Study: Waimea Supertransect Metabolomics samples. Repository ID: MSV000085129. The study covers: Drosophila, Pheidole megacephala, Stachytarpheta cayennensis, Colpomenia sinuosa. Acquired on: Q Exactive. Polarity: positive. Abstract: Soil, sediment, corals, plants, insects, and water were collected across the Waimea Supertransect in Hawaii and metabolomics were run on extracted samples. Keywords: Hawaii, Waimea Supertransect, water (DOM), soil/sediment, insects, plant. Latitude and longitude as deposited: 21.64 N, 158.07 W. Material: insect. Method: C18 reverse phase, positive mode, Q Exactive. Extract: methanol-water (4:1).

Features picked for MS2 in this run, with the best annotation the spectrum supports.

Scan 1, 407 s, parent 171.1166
major (> 10 %) at m/z 171.1166 [C13H15+ precursor] / 143.0854 [C11H11+ (loss of C2H4)] / 129.0699 [C10H9+ (loss of C3H6)] / 88.9531 / 156.0934 [C12H12+•].
minor (≤ 10 %) at m/z 128.0621 [C10H8+•] / 91.0547 [C7H7+ (loss of C6H8)] / 142.0777 [C11H10+•] / 105.0705 [C8H9+ (loss of C5H6)] / 141.0694 [C11H9+ (loss of C2H6)] / 89.0713 / 100.1126 / 130.0779 / 79.0547 [C6H7+ (loss of C7H8)] / 93.0702 [C7H9+ (loss of C6H6)] / 115.0542 [C9H7+ (loss of C4H8)] / 117.0700 [C9H9+ (loss of C4H6)].
Annotation: Composition C13H15+; not identified further. (p = 0.99)

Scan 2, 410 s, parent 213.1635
major (> 10 %) at m/z 213.1635 [C16H21+ precursor] / 171.1166 [C13H15+ (loss of C3H6)] / 157.1010 [C12H13+ (loss of C4H8)] / 143.0854 [C11H11+ (loss of C5H10)] / 131.0855 [C10H11+ (loss of C6H10)] / 129.0699 [C10H9+ (loss of C6H12)] / 145.1010 [C11H13+ (loss of C5H8)] / 91.0546 [C7H7+ (loss of C9H14)] / 105.0701 [C8H9+ (loss of C8H12)] / 119.0856 [C9H11+ (loss of C7H10)] / 185.1322 [C14H17+ (loss of C2H4)] / 93.0703 [C7H9+ (loss of C9H12)] / 79.0547 [C6H7+ (loss of C10H14)] / 117.0700 [C9H9+ (loss of C7H12)].
minor (≤ 10 %) at m/z 133.1010 [C10H13+ (loss of C6H8)] / 142.0776 [C11H10+•] / 81.0704 [C6H9+ (loss of C10H12)] / 159.1166 [C12H15+ (loss of C4H6)] / 128.0621 [C10H8+•] / 169.1010 [C13H13+ (loss of C3H8)] / 95.0859 [C7H11+ (loss of C9H10)] / 107.0858 [C8H11+ (loss of C8H10)] / 156.0932 [C12H12+•] / 184.1245 [C14H16+•] / 183.1167 [C14H15+ (loss of C2H6)] / 121.1014 [C9H13+ (loss of C7H8)] / 141.0697 [C11H9+ (loss of C5H12)] / 155.0853 [C12H11+ (loss of C4H10)].
Annotation: Composition C16H21+; not identified further. (p = 1.00)

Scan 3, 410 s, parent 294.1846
major (> 10 %) at m/z 105.0702 [C8H9+ (loss of C12H15NO)] / 117.0700 [C9H9+ (loss of C11H15NO)] / 91.0547 [C7H7+] / 115.0546 [C9H7+ (loss of C11H17NO)] / 130.0780 [C10H10+•] / 173.0963 [C12H13O+ (loss of C8H11N)] / 79.0547 [C6H7+] / 103.0546 [C8H7+ (loss of C12H17NO)] / 129.0699 [C10H9+ (loss of C10H15NO)].
minor (≤ 10 %) at m/z 294.1842 [C20H24NO+ precursor] / 145.1011 [C11H13+ (loss of C9H11NO)] / 145.0648 [C10H9O+ (loss of C10H15N)] / 119.0857 [C9H11+ (loss of C11H13NO)].
Annotation: Composition C20H24NO+; not identified further. (p = 0.97)

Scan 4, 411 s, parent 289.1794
major (> 10 %) at m/z 213.1635 [C16H21+ (loss of C2H4O3)] / 171.1166 [C13H15+ (loss of C5H10O3)] / 129.0698 [C10H9+ (loss of C8H16O3)] / 157.1010 [C12H13+ (loss of C6H12O3)] / 143.0854 [C11H11+ (loss of C7H14O3)] / 131.0855 [C10H11+ (loss of C8H14O3)] / 145.1010 [C11H13+ (loss of C7H12O3)] / 91.0546 [C7H7+ (loss of C11H18O3)] / 105.0701 [C8H9+ (loss of C10H16O3)] / 93.0703 [C7H9+ (loss of C11H16O3)] / 119.0856 [C9H11+ (loss of C9H14O3)] / 79.0547 [C6H7+] / 133.1011 [C10H13+ (loss of C8H12O3)] / 117.0700 [C9H9+ (loss of C9H16O3)] / 185.1323 [C14H17+ (loss of C4H8O3)] / 81.0704 [C6H9+] / 107.0857 [C8H11+ (loss of C10H14O3)] / 142.0775 [C11H10+•] / 289.1794 [C18H25O3+ precursor] / 95.0859 [C7H11+ (loss of C11H14O3)] / 128.0620 [C10H8+•] / 159.1166 [C12H15+ (loss of C6H10O3)].
minor (≤ 10 %) at m/z 156.0932 / 169.1008 [C13H13+ (loss of C5H12O3)] / 121.1012 [C9H13+ (loss of C9H12O3)] / 115.0544 [C9H7+ (loss of C9H18O3)] / 147.1167 [C11H15+ (loss of C7H10O3)] / 155.0852 [C12H11+ (loss of C6H14O3)].
Annotation: Composition C18H25O3+; not identified further. (p = 0.99).
Chance of each structure for C18H24O3 [M+H]+: 2-[(13Z)-hexadeca-13,15-dien-2,4-diynoxy]acetic acid, C=CC=CCCCCCCCC#CC#CCOCC(=O)O (0.11) | not listed (0.89)

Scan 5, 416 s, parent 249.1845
major (> 10 %) at m/z 249.1846 [C16H25O2+ precursor] / 231.1742 [C16H23O+ (loss of H2O)] / 107.0858 [C8H11+ (loss of C8H14O2)] / 93.0703 [C7H9+ (loss of C9H16O2)] / 121.1013 [C9H13+ (loss of C7H12O2)] / 95.0860 [C7H11+ (loss of C9H14O2)] / 133.1010 [C10H13+ (loss of C6H12O2)] / 119.0856 [C9H11+ (loss of C7H14O2)].
minor (≤ 10 %) at m/z 105.0701 [C8H9+ (loss of C8H16O2)] / 81.0704 [C6H9+ (loss of C10H16O2)] / 84.9602 / 213.1640 [C16H21+ (loss of 2 H2O)] / 131.0855 [C10H11+ (loss of C6H14O2)] / 109.0650 [C7H9O+ (loss of C9H16O)] / 79.0547 [C6H7+ (loss of C10H18O2)] / 147.1168 [C11H15+ (loss of C5H10O2)] / 123.0804 [C8H11O+ (loss of C8H14O)] / 125.9860 / 203.1790 [C15H23+ (loss of CH2O2)] / 91.0547 [C7H7+ (loss of C9H18O2)] / 145.1014 [C11H13+ (loss of C5H12O2)] / 109.1016 [C8H13+ (loss of C8H12O2)] / 171.1168 [C13H15+ (loss of C3H10O2)] / 157.1012 / 135.1168 [C10H15+ (loss of C6H10O2)] / 143.0855 / 159.1167 [C12H15+ (loss of C4H10O2)] / 185.1318 [C14H17+ (loss of C2H8O2)].
Annotation: Composition C16H25O2+; not identified further. (p = 0.99)

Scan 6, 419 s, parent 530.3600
major (> 10 %) at m/z 124.0757 [C7H10NO+] / 106.0654 [C7H8N+] / 80.0500 [C5H6N+].
minor (≤ 10 %) at m/z 530.3585 [C28H53NO6P+ precursor] / 204.0417 [C7H11NO4P+] / 124.9998 [C2H6O4P+].
Annotation: Composition C28H53NO6P+; not identified further. Likely class: Glycerophospholipids. (p = 0.96).
Chance of each structure for C28H52NO6P [M+H]+: CCCCCCCCCCCCCCCCCCOCC(O)COP(=O)([O-])OCC[n+]1ccccc1 (0.34) | CCCCCCCCCCCCCCCCOCC(COP(=O)([O-])OCC[n+]1ccccc1)OCC (0.12) | not listed (0.54)

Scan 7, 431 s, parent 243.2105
major (> 10 %) at m/z 243.2101 [C18H27+ precursor] / 131.0854 [C10H11+ (loss of C8H16)] / 173.1326 [C13H17+ (loss of C5H10)] / 159.1174 [C12H15+ (loss of C6H12)] / 145.1012 [C11H13+ (loss of C7H14)] / 161.1325 [C12H17+ (loss of C6H10)] / 201.1647 [C15H21+ (loss of C3H6)] / 200.0720.
minor (≤ 10 %) at m/z 187.1486 [C14H19+ (loss of C4H8)] / 91.0549 [C7H7+ (loss of C11H20)] / 121.1015 [C9H13+ (loss of C9H14)] / 117.0707 [C9H9+ (loss of C9H18)] / 79.0555 / 117.9390.
Annotation: Composition C18H27+; not identified further. (p = 1.00).
Chance of each structure for C18H28O [M+H-H2O]+: CCC=CCC=CCC=CC=CC(O)CC=CCC (in silico) (0.04) | CCC=CCC=CC=CC(O)CC=CCC=CCC (in silico) (0.03) | CCC=CCC=CCC=CCC=CC=CC(O)CC (in silico) (0.03) | not listed (0.90)

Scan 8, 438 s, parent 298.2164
major (> 10 %) at m/z 98.0604 [C5H8NO+] / 213.1635 [C16H21+ (loss of C4H7NO)] / 298.2162 [C20H28NO+ precursor] / 171.1167 [C13H15+ (loss of C7H13NO)] / 157.1010 [C12H13+ (loss of C8H15NO)] / 129.0699 [C10H9+ (loss of C10H19NO)] / 143.0855 [C11H11+ (loss of C9H17NO)].
minor (≤ 10 %) at m/z 145.1012 [C11H13+ (loss of C9H15NO)] / 131.0854 [C10H11+ (loss of C10H17NO)] / 86.0605 [C4H8NO+] / 91.0547 [C7H7+] / 93.0703 [C7H9+] / 133.1013 [C10H13+ (loss of C10H15NO)] / 124.0756 [C7H10NO+ (loss of C13H18)] / 119.0855 [C9H11+ (loss of C11H17NO)] / 105.0702 [C8H9+ (loss of C12H19NO)].
Annotation: Composition C20H28NO+; not identified further. (p = 0.99)

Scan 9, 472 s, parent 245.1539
major (> 10 %) at m/z 199.1480 [C15H19+ (loss of CH2O2)] / 245.1535 [C16H21O2+ precursor] / 227.1428 [C16H19O+ (loss of H2O)] / 157.1011 [C12H13+ (loss of C4H8O2)] / 131.0856 [C10H11+ (loss of C6H10O2)] / 93.0704 [C7H9+ (loss of C9H12O2)] / 119.0857 [C9H11+ (loss of C7H10O2)] / 79.0548 [C6H7+ (loss of C10H14O2)] / 143.0855 [C11H11+ (loss of C5H10O2)] / 91.0548 [C7H7+ (loss of C9H14O2)] / 105.0702 [C8H9+ (loss of C8H12O2)] / 145.1011 [C11H13+ (loss of C5H8O2)] / 129.0699 [C10H9+ (loss of C6H12O2)] / 117.0701 [C9H9+ (loss of C7H12O2)] / 121.1013 [C9H13+ (loss of C7H8O2)] / 159.1163 [C12H15+ (loss of C4H6O2)] / 171.1165 [C13H15+ (loss of C3H6O2)] / 107.0858 [C8H11+ (loss of C8H10O2)] / 201.1641 [C15H21+ (loss of CO2)] / 133.1012 [C10H13+ (loss of C6H8O2)] / 95.0861 [C7H11+ (loss of C9H10O2)] / 81.0705 [C6H9+ (loss of C10H12O2)].
minor (≤ 10 %) at m/z 163.0751 [C10H11O2+ (loss of C6H10)] / 151.0756 [C9H11O2+ (loss of C7H10)] / 177.0907 [C11H13O2+ (loss of C5H8)] / 173.1325 [C13H17+ (loss of C3H4O2)] / 209.1325 [C16H17+ (loss of 2 H2O)] / 199.1111 [C14H15O+ (loss of C2H6O)].
Annotation: Composition C16H21O2+; not identified further. (p = 1.00)

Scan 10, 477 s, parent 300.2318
major (> 10 %) at m/z 131.0855 [C10H11+ (loss of C10H19NO)] / 117.0700 [C9H9+ (loss of C11H21NO)] / 300.2317 [C20H30NO+ precursor] / 145.1011 [C11H13+ (loss of C9H17NO)] / 91.0547 [C7H7+] / 105.0702 [C8H9+ (loss of C12H21NO)] / 119.0857 [C9H11+ (loss of C11H19NO)] / 143.0856 [C11H11+ (loss of C9H19NO)] / 159.1170 [C12H15+ (loss of C8H15NO)] / 157.1010 [C12H13+ (loss of C8H17NO)] / 129.0700 [C10H9+ (loss of C10H21NO)] / 79.0548 [C6H7+] / 81.0705 [C6H9+] / 201.1637 [C15H21+ (loss of C5H9NO)] / 244.1688 / 199.1481 [C15H19+ (loss of C5H11NO)] / 227.1432 [C16H19O+ (loss of C4H11N)] / 93.0701 [C7H9+] / 133.1012 [C10H13+ (loss of C10H17NO)] / 107.0858 [C8H11+ (loss of C12H19NO)] / 95.0862 [C7H11+] / 115.0544 [C9H7+ (loss of C11H23NO)] / 272.2359 / 171.0809 [C12H11O+ (loss of C8H19N)] / 171.1172 [C13H15+ (loss of C7H15NO)] / 103.0546 [C8H7+ (loss of C12H23NO)] / 142.0778 [C11H10+•] / 89.0603.
Annotation: Composition C20H30NO+; not identified further. (p = 0.99)

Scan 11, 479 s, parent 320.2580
major (> 10 %) at m/z 320.2580 [C20H34NO2+ precursor] / 243.2105 [C18H27+ (loss of C2H7NO2)] / 95.0859 [C7H11+] / 261.2212 [C18H29O+ (loss of C2H5NO)] / 81.0704 [C6H9+] / 279.2310 / 109.1014 [C8H13+].
minor (≤ 10 %) at m/z 135.1166 [C10H15+ (loss of C10H19NO2)] / 121.1016 [C9H13+ (loss of C11H21NO2)] / 123.1169 [C9H15+ (loss of C11H19NO2)] / 93.0701 [C7H9+] / 302.2470 / 107.0860 [C8H11+] / 131.0850 [C10H11+ (loss of C10H23NO2)] / 147.1168 [C11H15+ (loss of C9H19NO2)] / 119.0858 [C9H11+] / 133.1012 [C10H13+ (loss of C10H21NO2)] / 145.1012 [C11H13+ (loss of C9H21NO2)] / 184.8891 / 91.0548 [C7H7+] / 173.1325 [C13H17+ (loss of C7H17NO2)] / 79.0550 [C6H7+] / 187.1487 [C14H19+ (loss of C6H15NO2)] / 159.1175 [C12H15+ (loss of C8H19NO2)] / 163.1116 [C11H15O+ (loss of C9H19NO)] / 161.1321 [C12H17+ (loss of C8H17NO2)] / 292.2248 / 137.1326 [C10H17+ (loss of C10H17NO2)].
Annotation: Composition C20H34NO2+; not identified further. (p = 0.99)

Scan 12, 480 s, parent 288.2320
major (> 10 %) at m/z 288.2316 [C19H30NO+ precursor] / 91.0547 [C7H7+ (loss of C12H23NO)] / 105.0702 [C8H9+ (loss of C11H21NO)] / 119.0856 [C9H11+ (loss of C10H19NO)] / 131.0855 [C10H11+ (loss of C9H19NO)] / 79.0547 [C6H7+] / 133.1011 [C10H13+ (loss of C9H17NO)] / 93.0703 [C7H9+ (loss of C12H21NO)] / 81.0704 [C6H9+] / 117.0700 [C9H9+ (loss of C10H21NO)] / 95.0859 [C7H11+ (loss of C12H19NO)] / 145.1013 [C11H13+ (loss of C8H17NO)] / 107.0859 [C8H11+ (loss of C11H19NO)] / 173.1326 [C13H17+ (loss of C6H13NO)] / 86.0970 [C5H12N+] / 103.0545 [C8H7+ (loss of C11H23NO)] / 147.1169 [C11H15+ (loss of C8H15NO)] / 201.1274 [C14H17O+ (loss of C5H13N)].
minor (≤ 10 %) at m/z 159.0805 [C11H11O+ (loss of C8H19N)] / 131.0490 [C9H7O+ (loss of C10H23N)] / 161.1324 [C12H17+ (loss of C7H13NO)] / 145.0643 [C10H9O+ (loss of C9H21N)] / 129.0701 [C10H9+ (loss of C9H21NO)] / 140.1068 [C8H14NO+ (loss of C11H16)] / 159.1167 [C12H15+ (loss of C7H15NO)] / 133.0647 [C9H9O+ (loss of C10H21N)] / 147.0802 [C10H11O+ (loss of C9H19N)] / 109.1012 [C8H13+ (loss of C11H17NO)].
Annotation: Composition C19H30NO+; not identified further. (p = 0.98)

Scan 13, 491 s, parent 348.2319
major (> 10 %) at m/z 105.0701 [C8H9+] / 91.0546 [C7H7+] / 129.0698 [C10H9+] / 131.0856 [C10H11+] / 145.1010 [C11H13+] / 117.0701 [C9H9+] / 227.1425 [C16H19O+ (loss of C8H11N)] / 143.0856 [C11H11+] / 119.0857 [C9H11+] / 157.1011 [C12H13+ (loss of C12H17NO)] / 79.0547 [C6H7+] / 348.2312 [C24H30NO+ precursor] / 159.1169 [C12H15+ (loss of C12H15NO)] / 142.0775 [C11H10+•] / 81.0705 [C6H9+].
minor (≤ 10 %) at m/z 128.0622 / 171.0802 [C12H11O+ (loss of C12H19N)] / 93.0701 [C7H9+] / 133.1014 [C10H13+] / 103.0546 [C8H7+] / 201.1632 [C15H21+ (loss of C9H9NO)] / 115.0542 [C9H7+] / 199.1484 [C15H19+ (loss of C9H11NO)] / 107.0858 [C8H11+] / 95.0859 [C7H11+] / 141.0697 [C11H9+] / 90.9772 / 155.0856 [C12H11+ (loss of C12H19NO)].
Annotation: Composition C24H30NO+; not identified further. (p = 0.93)

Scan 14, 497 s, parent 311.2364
major (> 10 %) at m/z 311.2363 [C22H31O+ precursor] / 293.2259 [C22H29+ (loss of H2O)] / 171.1165 [C13H15+ (loss of C9H16O)].
minor (≤ 10 %) at m/z 131.0855 [C10H11+ (loss of C12H20O)] / 211.1482 [C16H19+ (loss of C6H12O)] / 159.1166 [C12H15+ (loss of C10H16O)] / 183.1160 / 81.0703 [C6H9+] / 199.1476 [C15H19+ (loss of C7H12O)] / 157.1012 [C12H13+ (loss of C10H18O)] / 197.1324 [C15H17+ (loss of C7H14O)] / 95.0858 [C7H11+] / 185.1325 [C14H17+ (loss of C8H14O)] / 213.1637 [C16H21+ (loss of C6H10O)] / 129.0698 [C10H9+ (loss of C12H22O)] / 173.1320 [C13H17+ (loss of C9H14O)] / 223.1483 [C17H19+ (loss of C5H12O)] / 159.0801 [C11H11O+ (loss of C11H20)] / 117.0700 [C9H9+ (loss of C13H22O)] / 209.1321 [C16H17+ (loss of C6H14O)] / 251.1791 [C19H23+ (loss of C3H8O)] / 267.2100 / 143.0857 [C11H11+ (loss of C11H20O)] / 225.1632 [C17H21+ (loss of C5H10O)] / 121.1011 [C9H13+ (loss of C13H18O)] / 169.1017 [C13H13+ (loss of C9H18O)] / 93.0702 [C7H9+] / 105.0702 [C8H9+].
Annotation: Composition C22H31O+; not identified further. (p = 1.00)

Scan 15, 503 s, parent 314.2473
major (> 10 %) at m/z 131.0855 [C10H11+ (loss of C11H21NO)] / 145.1010 [C11H13+ (loss of C10H19NO)] / 91.0546 [C7H7+] / 117.0700 [C9H9+ (loss of C12H23NO)] / 105.0702 [C8H9+] / 314.2472 [C21H32NO+ precursor] / 119.0856 [C9H11+ (loss of C12H21NO)] / 157.1010 [C12H13+ (loss of C9H19NO)] / 159.1167 [C12H15+ (loss of C9H17NO)] / 201.1637 [C15H21+ (loss of C6H11NO)] / 129.0699 [C10H9+ (loss of C11H23NO)] / 79.0548 [C6H7+] / 143.0853 [C11H11+ (loss of C10H21NO)] / 81.0704 [C6H9+] / 93.0703 [C7H9+] / 199.1477 [C15H19+ (loss of C6H13NO)] / 133.1012 [C10H13+ (loss of C11H19NO)] / 227.1429 [C16H19O+ (loss of C5H13N)] / 107.0858 [C8H11+] / 95.0860 [C7H11+] / 244.1693 [C16H22NO+ (loss of C5H10)] / 258.1848 [C17H24NO+ (loss of C4H8)] / 173.1321 [C13H17+ (loss of C8H15NO)] / 128.0620 [C10H8+•] / 121.1013 [C9H13+ (loss of C12H19NO)] / 142.0775 [C11H10+•] / 286.2519 / 115.0543 [C9H7+ (loss of C12H25NO)].
Annotation: Composition C21H32NO+; not identified further. (p = 0.97)

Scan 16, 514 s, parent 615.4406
major (> 10 %) at m/z 121.1013 [C9H13+] / 105.0701 [C8H9+] / 119.0858 [C9H11+] / 93.0703 [C7H9+] / 133.1012 [C10H13+] / 145.1009 [C11H13+] / 157.1009 [C12H13+] / 131.0856 [C10H11+] / 135.1168 [C10H15+] / 107.0859 [C8H11+] / 109.1013 [C8H13+] / 159.1168 [C12H15+] / 81.0706 [C6H9+] / 183.1168 [C14H15+] / 195.1165 [C15H15+] / 95.0860 [C7H11+] / 169.1012 [C13H13+] / 91.0548 [C7H7+] / 171.1166 [C13H15+] / 117.0704 [C9H9+] / 197.1323 [C15H17+] / 79.0547 [C6H7+] / 211.1479 [C16H19+] / 209.1315 / 173.1323 [C13H17+] / 143.0855 [C11H11+] / 185.1319 [C14H17+] / 207.1168 [C16H15+].
Annotation: Composition C41H59O4+; not identified further. Likely class: Prenol lipids. (p = 0.93)

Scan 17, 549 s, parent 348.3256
major (> 10 %) at m/z 88.1125 [C5H14N+] / 81.0704 [C6H9+] / 95.0860 [C7H11+] / 93.0703 [C7H9+] / 348.3254 [C23H42NO+ precursor] / 109.1014 [C8H13+].
minor (≤ 10 %) at m/z 156.1383 [C9H18NO+ (loss of C14H24)] / 107.0857 [C8H11+] / 170.1541 [C10H20NO+ (loss of C13H22)] / 90.9771 / 121.1011 [C9H13+] / 261.2213 [C18H29O+ (loss of C5H13N)] / 177.1636 [C13H21+ (loss of C10H21NO)] / 184.1699 [C11H22NO+ (loss of C12H20)] / 135.1169 [C10H15+] / 86.0968 [C5H12N+] / 131.0855 [C10H11+] / 219.2110 [C16H27+ (loss of C7H15NO)] / 79.0545 [C6H7+] / 243.2106 / 83.0859 [C6H11+] / 86.0606 [C4H8NO+] / 145.1012 [C11H13+] / 149.0958 [C10H13O+ (loss of C13H29N)].
Annotation: Composition C23H42NO+; not identified further. Likely class: Fatty Acyls. (p = 1.00)

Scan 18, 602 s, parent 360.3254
major (> 10 %) at m/z 105.0701 [C8H9+] / 122.0965 [C8H12N+] / 360.3255 [C24H42NO+ precursor].
Annotation: Ion C24H42NO+, likely [M+H]+ of C24H41NO; structure open. Likely class: Fatty Acyls. (p = 1.00).
Chance of each structure for C24H41NO [M+H]+: C16 0 N-Acyl 2-phenylethylamine, CCCCCCCCCCCCCCCC(=O)NCCc1ccccc1 (0.30) | not listed (0.70)
